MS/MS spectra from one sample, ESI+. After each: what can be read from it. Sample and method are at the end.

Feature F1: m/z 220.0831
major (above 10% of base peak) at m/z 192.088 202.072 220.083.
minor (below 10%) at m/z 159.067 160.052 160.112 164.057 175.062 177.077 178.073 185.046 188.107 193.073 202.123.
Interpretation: [M+H]+ of C9H9N5O2; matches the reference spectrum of CCC(=O)c1cnc2[nH]c(N)nc(=O)c2n1. RT 154 s.
Peaks:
220.083 precursor
202.072 C9H8N5O+ (H2O lost)
193.073 C8H9N4O2+ (HCN lost)
192.088 C8H10N5O+ (CO lost)
185.046 C9H5N4O+ (H2O + NH3 lost)
178.073 C7H8N5O+ (C2H2O lost)
177.077 C8H9N4O+ (HNCO lost)
175.062 C8H7N4O+ (CH3NO lost)
164.057 C6H6N5O+ (C3H4O lost)
160.052 C8H6N3O+ (CH4N2O lost)
159.067 C8H7N4+ (CH3NO2 lost)

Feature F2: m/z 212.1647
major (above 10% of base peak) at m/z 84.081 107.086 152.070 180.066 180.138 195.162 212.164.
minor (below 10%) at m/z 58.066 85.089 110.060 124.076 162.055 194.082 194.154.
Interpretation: Composition C12H22NO2+; not identified further. RT 155 s.
Peaks:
212.164 precursor
194.154 C12H20NO+ (H2O lost)
180.138 C11H18NO+ (CH4O lost)
124.076 C7H10NO+ (C5H12O lost)
110.060 C6H8NO+ (C6H14O lost)
107.086 C8H11+ (C4H11NO2 lost)
84.081 C5H10N+ (C7H12O2 lost)
58.066 C3H8N+ (C9H14O2 lost)

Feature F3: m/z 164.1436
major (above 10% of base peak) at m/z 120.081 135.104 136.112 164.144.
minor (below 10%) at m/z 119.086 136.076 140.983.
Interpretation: C11H18N+; most likely C11H17N as [M+H]+. No structure assigned. Class: Benzene and substituted derivatives. RT 155 s.
Candidates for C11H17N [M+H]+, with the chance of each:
N,N-diethyl-3-methylaniline, CCN(CC)c1cccc(C)c1 0.48
N,N-diethyl-4-methylaniline, CCN(CC)c1ccc(C)cc1 0.04
other 0.48
Peaks:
164.144 precursor
136.112 C9H14N+ (C2H4 lost)
135.104 C9H13N+•
120.081 C8H10N+ (C3H8 lost)

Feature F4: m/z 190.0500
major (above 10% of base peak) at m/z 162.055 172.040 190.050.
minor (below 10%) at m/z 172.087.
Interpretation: C10H8NO3+; most likely C10H7NO3 as [M+H]+. No structure assigned. RT 156 s.
Candidates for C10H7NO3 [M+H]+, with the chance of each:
8-hydroxy-2-quinolinecarboxylic acid, O=C(O)c1ccc2cccc(O)c2n1 0.10
Kynurenic acid, O=C(O)c1cc(=O)c2ccccc2[nH]1 0.10
other 0.80
Peaks:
190.050 precursor
172.040 C10H6NO2+ (H2O lost)
162.055 C9H8NO2+ (CO lost)

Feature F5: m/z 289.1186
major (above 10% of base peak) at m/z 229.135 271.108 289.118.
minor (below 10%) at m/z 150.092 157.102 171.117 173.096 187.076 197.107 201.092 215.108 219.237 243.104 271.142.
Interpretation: Composition C15H17N2O4+; not identified further. RT 159 s.
Peaks:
289.118 precursor
271.108 C15H15N2O3+ (H2O lost)
215.108 C14H15O2+ (CH2N2O2 lost)
197.107 C13H13N2+ (C2H4O4 lost)
150.092 C9H12NO+ (C6H5NO3 lost)

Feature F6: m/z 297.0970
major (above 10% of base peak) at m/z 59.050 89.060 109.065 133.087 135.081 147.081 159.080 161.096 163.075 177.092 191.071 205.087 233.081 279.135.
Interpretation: Composition C14H17O7+; not identified further. RT 160 s.
Peaks:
233.081 C13H13O4+ (CH2O2 + H2O lost)
205.087 C12H13O3+ (C2H4O4 lost)
191.071 C11H11O3+ (C3H6O4 lost)
177.092 C11H13O2+ (C3H4O5 lost)
163.075 C10H11O2+ (C4H6O5 lost)
161.096 C11H13O+ (C3H4O6 lost)
159.080 C11H11O+ (C3H6O6 lost)
147.081 C10H11O+ (C4H6O6 lost)
135.081 C9H11O+ (C5H6O6 lost)
133.087 C6H13O3+ (C8H4O4 lost)
109.065 C7H9O+ (C7H8O6 lost)
89.060 C4H9O2+
59.050 C3H7O+

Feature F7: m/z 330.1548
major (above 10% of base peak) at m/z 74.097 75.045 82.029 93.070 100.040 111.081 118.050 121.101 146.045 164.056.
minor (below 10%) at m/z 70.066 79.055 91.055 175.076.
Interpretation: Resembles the [M+H]+ spectrum of a known compound (CC(=CCNC(CCC(=O)O)C(=O)O)CCC=C(C)C(=O)O, m/z 314.1598); the precursor differs by +O. That gives C15H23NO7 ([M+H]+). The formula is firmer than the structure. RT 160 s.
Peaks:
164.056 C5H10NO5+ (C10H14O2 lost)
146.045 C5H8NO4+ (C10H16O3 lost)
121.101 C9H13+
118.050 C4H8NO3+
111.081 C7H11O+
100.040 C4H6NO2+
93.070 C7H9+
91.055 C7H7+
79.055 C6H7+
75.045 C3H7O2+

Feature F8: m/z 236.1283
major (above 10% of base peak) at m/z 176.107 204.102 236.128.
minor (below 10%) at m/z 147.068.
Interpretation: Composition C13H18NO3+; not identified further. RT 161 s.
Peaks:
236.128 precursor
204.102 C12H14NO2+ (CH4O lost)
176.107 C11H14NO+ (C2H4O2 lost)

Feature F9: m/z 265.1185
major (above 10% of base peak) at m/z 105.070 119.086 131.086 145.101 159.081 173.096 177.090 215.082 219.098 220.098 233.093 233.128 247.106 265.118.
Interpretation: Composition C13H17N2O4+; not identified further. RT 161 s.
Peaks:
265.118 precursor
233.093 C12H13N2O3+ (CH4O lost)
220.098 C12H14NO3+ (CH3NO lost)
215.082 C12H11N2O2+ (CH6O2 lost)
173.096 C12H13O+ (CH4N2O3 lost)
159.081 C11H11O+ (C2H6N2O3 lost)
145.101 C11H13+ (C2H4N2O4 lost)
131.086 C10H11+ (C3H6N2O4 lost)
119.086 C9H11+ (C4H6N2O4 lost)
105.070 C8H9+ (C5H8N2O4 lost)

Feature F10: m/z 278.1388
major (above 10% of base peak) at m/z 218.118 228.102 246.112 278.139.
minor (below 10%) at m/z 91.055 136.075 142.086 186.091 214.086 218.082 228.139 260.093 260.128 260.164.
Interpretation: C15H20NO4+; most likely C15H19NO4 as [M+H]+. No structure assigned. RT 163 s.
Peaks:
278.139 precursor
260.128 C15H18NO3+ (H2O lost)
246.112 C14H16NO3+ (CH4O lost)
228.102 C14H14NO2+ (CH6O2 lost)
218.118 C13H16NO2+ (C2H4O2 lost)
218.082 C12H12NO3+ (C3H8O lost)
214.086 C13H12NO2+ (C2H8O2 lost)
186.091 C12H12NO+ (C3H8O3 lost)
91.055 C7H7+ (C8H13NO4 lost)

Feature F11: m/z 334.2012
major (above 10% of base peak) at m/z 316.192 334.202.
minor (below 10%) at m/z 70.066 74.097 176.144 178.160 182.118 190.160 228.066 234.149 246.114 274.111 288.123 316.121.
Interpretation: C19H28NO4+; most likely C19H27NO4 as [M+H]+. No structure assigned. RT 163 s.
Candidates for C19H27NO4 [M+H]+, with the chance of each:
Drotebanol, COc1ccc2c(c1OC)C13CCN(C)C(C2)C1(O)CCC(O)C3 0.39
C=C1CC(O)C2C(OC(=O)C2N2CCCCC2)C2C(C)C(=O)CC12 0.10
other 0.51
Peaks:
334.202 precursor
316.192 C19H26NO3+ (H2O lost)
234.149 C14H20NO2+ (C5H8O2 lost)
190.160 C13H20N+ (C6H8O4 lost)
182.118 C10H16NO2+ (C9H12O2 lost)
178.160 C12H20N+ (C7H8O4 lost)
176.144 C12H18N+ (C7H10O4 lost)
74.097 C4H12N+
70.066 C4H8N+

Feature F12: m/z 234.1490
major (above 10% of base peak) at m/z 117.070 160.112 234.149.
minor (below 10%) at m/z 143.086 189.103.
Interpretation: Composition C14H20NO2+; not identified further. RT 163 s.
Peaks:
234.149 precursor
160.112 C11H14N+ (C3H6O2 lost)
143.086 C11H11+ (C3H9NO2 lost)
117.070 C9H9+ (C5H11NO2 lost)

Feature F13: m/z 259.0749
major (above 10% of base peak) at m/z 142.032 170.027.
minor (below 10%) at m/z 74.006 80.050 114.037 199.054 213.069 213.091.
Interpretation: C10H15N2O4S+; most likely C10H14N2O4S as [M+H]+. No structure assigned. Class: Carboxylic acids and derivatives. RT 164 s.
Peaks:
213.069 C9H13N2O2S+ (CH2O2 lost)
170.027 C7H8NO2S+ (C3H7NO2 lost)
142.032 C6H8NOS+ (C4H7NO3 lost)
114.037 C5H8NS+ (C5H7NO4 lost)
80.050 C5H6N+ (C5H9NO4S lost)
74.006 C2H4NS+ (C8H11NO4 lost)

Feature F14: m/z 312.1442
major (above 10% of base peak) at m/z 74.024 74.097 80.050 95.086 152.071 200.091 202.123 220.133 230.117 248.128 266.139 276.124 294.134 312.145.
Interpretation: Formula C15H21NO6, ion [M+H]+. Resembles 3-Pyrrolidineacetic acid, 2-carboxy-4-[(1Z,3E,5R)-5-carboxy-1-methyl-1,3-hexadien-1-yl]-, (2S,3S,4S)- (OC(=O)CC1C(C(C)=CC=CC(C)C(=O)O)CNC1C(=O)O) but not peak for peak; possibly an isomer. Compound class: Organic acids and derivatives / Carboxylic acids and derivatives. RT 164 s.
Peaks:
312.145 precursor
294.134 C15H20NO5+ (H2O lost)
276.124 C15H18NO4+ (2 H2O lost)
266.139 C14H20NO4+ (CH2O2 lost)
248.128 C14H18NO3+ (CH2O2 + H2O lost)
230.117 C14H16NO2+ (CH6O4 lost)
220.133 C13H18NO2+ (C2H4O4 lost)
202.123 C13H16NO+ (C2H6O5 lost)
152.071 C8H10NO2+ (C7H12O4 lost)
95.086 C7H11+
80.050 C5H6N+
74.024 C2H4NO2+

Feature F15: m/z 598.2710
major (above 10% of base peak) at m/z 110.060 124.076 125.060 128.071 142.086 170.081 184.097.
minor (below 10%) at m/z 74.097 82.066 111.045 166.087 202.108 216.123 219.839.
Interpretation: Ion formula probably C25H44NO15+. RT 165 s.
Peaks:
216.123 C10H18NO4+
202.108 C9H16NO4+
184.097 C9H14NO3+
170.081 C8H12NO3+
166.087 C9H12NO2+
142.086 C7H12NO2+
128.071 C6H10NO2+
125.060 C7H9O2+
124.076 C7H10NO+
111.045 C6H7O2+
110.060 C6H8NO+
82.066 C5H8N+
74.097 C4H12N+

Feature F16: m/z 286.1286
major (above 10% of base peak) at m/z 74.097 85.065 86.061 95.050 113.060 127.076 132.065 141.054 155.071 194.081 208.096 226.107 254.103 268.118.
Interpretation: C13H20NO6+; most likely C13H19NO6 as [M+H]+. No structure assigned. Class: Carboxylic acids and derivatives. RT 166 s.
Peaks:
268.118 C13H18NO5+ (H2O lost)
254.103 C12H16NO5+ (CH4O lost)
194.081 C10H12NO3+ (C3H8O3 lost)
155.071 C8H11O3+ (C5H9NO3 lost)
141.054 C7H9O3+ (C6H11NO3 lost)
132.065 C5H10NO3+ (C8H10O3 lost)
127.076 C7H11O2+ (C6H9NO4 lost)
113.060 C6H9O2+ (C7H11NO4 lost)
95.050 C6H7O+ (C7H13NO5 lost)
86.061 C4H8NO+
85.065 C5H9O+
74.097 C4H12N+

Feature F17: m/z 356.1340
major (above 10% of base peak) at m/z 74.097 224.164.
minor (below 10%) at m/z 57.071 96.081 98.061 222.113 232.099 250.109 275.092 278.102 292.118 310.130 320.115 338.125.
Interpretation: C16H22NO8+; most likely C16H21NO8 as [M+H]+. No structure assigned. RT 166 s.
Peaks:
338.125 C16H20NO7+ (H2O lost)
310.130 C15H20NO6+ (CH2O2 lost)
292.118 C15H18NO5+ (CH2O2 + H2O lost)
275.092 C15H15O5+ (CH7NO3 lost)
250.109 C13H16NO4+ (C3H6O4 lost)
224.164 C13H22NO2+ (C3O6 lost)
222.113 C12H16NO3+ (C4H6O5 lost)
98.061 C5H8NO+
96.081 C6H10N+
74.097 C4H12N+
57.071 C4H9+

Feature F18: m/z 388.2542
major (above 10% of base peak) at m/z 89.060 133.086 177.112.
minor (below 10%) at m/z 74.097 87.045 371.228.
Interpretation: [M+NH4]+ of C16H34O9: Octaethylene glycol, OCCOCCOCCOCCOCCOCCOCCOCCO. Class: Organooxygen compounds. RT 168 s.
Candidates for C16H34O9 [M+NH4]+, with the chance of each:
Octaethylene glycol, OCCOCCOCCOCCOCCOCCOCCOCCO 0.91
other 0.09
Peaks:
177.112 C8H17O4+
133.086 C6H13O3+
89.060 C4H9O2+

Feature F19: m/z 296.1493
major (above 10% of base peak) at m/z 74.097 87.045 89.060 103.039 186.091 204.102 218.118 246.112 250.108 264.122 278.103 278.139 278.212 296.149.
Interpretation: C15H22NO5+; most likely C15H21NO5 as [M+H]+. No structure assigned. RT 168 s.
Peaks:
296.149 precursor
278.139 C15H20NO4+ (H2O lost)
250.108 C13H16NO4+ (C2H6O lost)
246.112 C14H16NO3+ (CH6O2 lost)
218.118 C13H16NO2+ (C2H6O3 lost)
204.102 C12H14NO2+ (C3H8O3 lost)
186.091 C12H12NO+ (C3H10O4 lost)
103.039 C4H7O3+ (C11H15NO2 lost)
89.060 C4H9O2+
87.045 C4H7O2+
74.097 C4H12N+

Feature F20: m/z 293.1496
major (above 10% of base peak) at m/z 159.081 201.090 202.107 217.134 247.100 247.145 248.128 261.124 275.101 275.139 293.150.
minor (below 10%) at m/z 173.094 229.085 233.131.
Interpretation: Composition C15H21N2O4+; not identified further. RT 171 s.
Peaks:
293.150 precursor
261.124 C14H17N2O3+ (CH4O lost)
248.128 C14H18NO3+ (CH3NO lost)
247.145 C14H19N2O2+ (CH2O2 lost)
217.134 C13H17N2O+ (C2H4O3 lost)
202.107 C9H16NO4+ (C6H5N lost)
159.081 C11H11O+ (C4H10N2O3 lost)

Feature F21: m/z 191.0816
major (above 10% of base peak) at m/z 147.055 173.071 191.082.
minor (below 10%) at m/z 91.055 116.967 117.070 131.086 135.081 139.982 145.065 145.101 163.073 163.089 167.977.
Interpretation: Composition C10H11N2O2+; not identified further. RT 171 s.
Peaks:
191.082 precursor
173.071 C10H9N2O+ (H2O lost)
147.055 C8H7N2O+ (C2H4O lost)
117.070 C9H9+ (CH2N2O2 lost)

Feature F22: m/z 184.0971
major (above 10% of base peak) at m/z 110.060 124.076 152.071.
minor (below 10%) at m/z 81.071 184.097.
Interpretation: C9H14NO3+; most likely C9H13NO3 as [M+H]+. No structure assigned. RT 175 s.
Peaks:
184.097 precursor
152.071 C8H10NO2+ (CH4O lost)
124.076 C7H10NO+ (C2H4O2 lost)
110.060 C6H8NO+ (C3H6O2 lost)

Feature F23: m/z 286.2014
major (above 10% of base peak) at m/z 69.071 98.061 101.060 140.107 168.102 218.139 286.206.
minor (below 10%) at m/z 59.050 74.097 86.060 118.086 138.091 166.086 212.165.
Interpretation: Composition C15H28NO4+; not identified further. RT 175 s.
Peaks:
218.139 C10H20NO4+ (C5H8 lost)
212.165 C12H22NO2+ (C3H6O2 lost)
168.102 C9H14NO2+ (C6H14O2 lost)
140.107 C8H14NO+ (C7H14O3 lost)
138.091 C8H12NO+ (C7H16O3 lost)
118.086 C5H12NO2+ (C10H16O2 lost)
101.060 C5H9O2+ (C10H19NO2 lost)
98.061 C5H8NO+ (C10H20O3 lost)
86.060 C4H8NO+
74.097 C4H12N+
69.071 C5H9+
59.050 C3H7O+

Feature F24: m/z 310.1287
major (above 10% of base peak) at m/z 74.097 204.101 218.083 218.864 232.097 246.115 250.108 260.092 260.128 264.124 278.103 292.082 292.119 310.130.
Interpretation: C15H20NO6+; most likely C15H19NO6 as [M+H]+. No structure assigned. RT 175 s.
Peaks:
310.130 precursor
292.119 C15H18NO5+ (H2O lost)
278.103 C14H16NO5+ (CH4O lost)
264.124 C14H18NO4+ (CH2O2 lost)
260.092 C14H14NO4+ (CH6O2 lost)
250.108 C13H16NO4+ (C2H4O2 lost)
232.097 C13H14NO3+ (C2H6O3 lost)
218.083 C12H12NO3+ (C3H8O3 lost)
74.097 C4H12N+

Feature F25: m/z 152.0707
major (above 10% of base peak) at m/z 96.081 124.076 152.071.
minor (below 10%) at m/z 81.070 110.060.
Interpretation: Composition C8H10NO2+; not identified further. RT 176 s.
Peaks:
152.071 precursor
124.076 C7H10NO+ (CO lost)
110.060 C6H8NO+ (C2H2O lost)
96.081 C6H10N+ (C2O2 lost)
81.070 C6H9+ (C2HNO2 lost)

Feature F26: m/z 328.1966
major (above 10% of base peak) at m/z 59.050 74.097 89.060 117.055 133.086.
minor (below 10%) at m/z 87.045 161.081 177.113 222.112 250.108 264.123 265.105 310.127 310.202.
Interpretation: Composition C13H30NO8+; not identified further. Class: Carboxylic acids and derivatives. RT 177 s.
Peaks:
161.081 C7H13O4+ (C6H17NO4 lost)
133.086 C6H13O3+ (C7H17NO5 lost)
117.055 C5H9O3+
89.060 C4H9O2+
59.050 C3H7O+

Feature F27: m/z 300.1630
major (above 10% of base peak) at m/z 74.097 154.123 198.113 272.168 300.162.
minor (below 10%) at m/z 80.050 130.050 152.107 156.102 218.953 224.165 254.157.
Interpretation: Ion formula probably C15H26NO3S+. This ion alone may not settle the call. RT 180 s.
Peaks:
300.162 precursor
272.168 C14H26NO2S+ (CO lost)
254.157 C14H24NOS+ (CH2O2 lost)
224.165 C13H22NO2+ (C2H4OS lost)
198.113 C10H16NO3+ (C5H10S lost)
154.123 C9H16NO+ (C6H10O2S lost)
130.050 C5H8NO3+ (C10H18S lost)
80.050 C5H6N+
74.097 C4H12N+

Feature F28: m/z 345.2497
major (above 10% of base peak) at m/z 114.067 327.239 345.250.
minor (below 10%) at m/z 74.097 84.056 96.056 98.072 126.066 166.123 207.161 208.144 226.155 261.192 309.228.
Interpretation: C16H33N4O4+; most likely C16H32N4O4 as [M+H]+. No structure assigned. RT 180 s.
Peaks:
345.250 precursor
327.239 C16H31N4O3+ (H2O lost)
261.192 C11H25N4O3+ (C5H8O lost)
226.155 C11H20N3O2+ (C5H13NO2 lost)
166.123 C10H16NO+ (C6H17N3O3 lost)
126.066 C5H8N3O+
114.067 C4H8N3O+
98.072 C4H8N3+
96.056 C4H6N3+
84.056 C3H6N3+
74.097 C4H12N+

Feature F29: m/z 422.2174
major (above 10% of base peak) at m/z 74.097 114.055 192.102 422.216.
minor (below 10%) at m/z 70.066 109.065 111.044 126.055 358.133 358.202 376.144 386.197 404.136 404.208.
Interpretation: C22H32NO7+; most likely C22H31NO7 as [M+H]+. No structure assigned. RT 182 s.
Peaks:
422.216 precursor
404.208 C22H30NO6+ (H2O lost)
386.197 C22H28NO5+ (2 H2O lost)
358.202 C21H28NO4+ (CH2O2 + H2O lost)
192.102 C11H14NO2+
126.055 C6H8NO2+
114.055 C5H8NO2+
111.044 C6H7O2+
109.065 C7H9O+
74.097 C4H12N+
70.066 C4H8N+

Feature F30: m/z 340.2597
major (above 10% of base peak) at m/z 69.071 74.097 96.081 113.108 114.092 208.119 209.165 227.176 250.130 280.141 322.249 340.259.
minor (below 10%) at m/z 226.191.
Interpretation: Composition C18H34N3O3+; not identified further. Class: Lactams. RT 182 s.
Peaks:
340.259 precursor
322.249 C18H32N3O2+ (H2O lost)
227.176 C12H23N2O2+ (C6H11NO lost)
226.191 C12H24N3O+ (C6H10O2 lost)
209.165 C12H21N2O+ (C6H13NO2 lost)
114.092 C6H12NO+
113.108 C6H13N2+
96.081 C6H10N+
74.097 C4H12N+
69.071 C5H9+

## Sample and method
Source given for the study: environmental samples
MS platform: Q Exactive HF
Preparation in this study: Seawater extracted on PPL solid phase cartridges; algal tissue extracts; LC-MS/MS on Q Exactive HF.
Extract: PPL solid phase extraction
Material: seawater dissolved organic matter
Setting: kelp forest site 1
Water position: Benthos
Data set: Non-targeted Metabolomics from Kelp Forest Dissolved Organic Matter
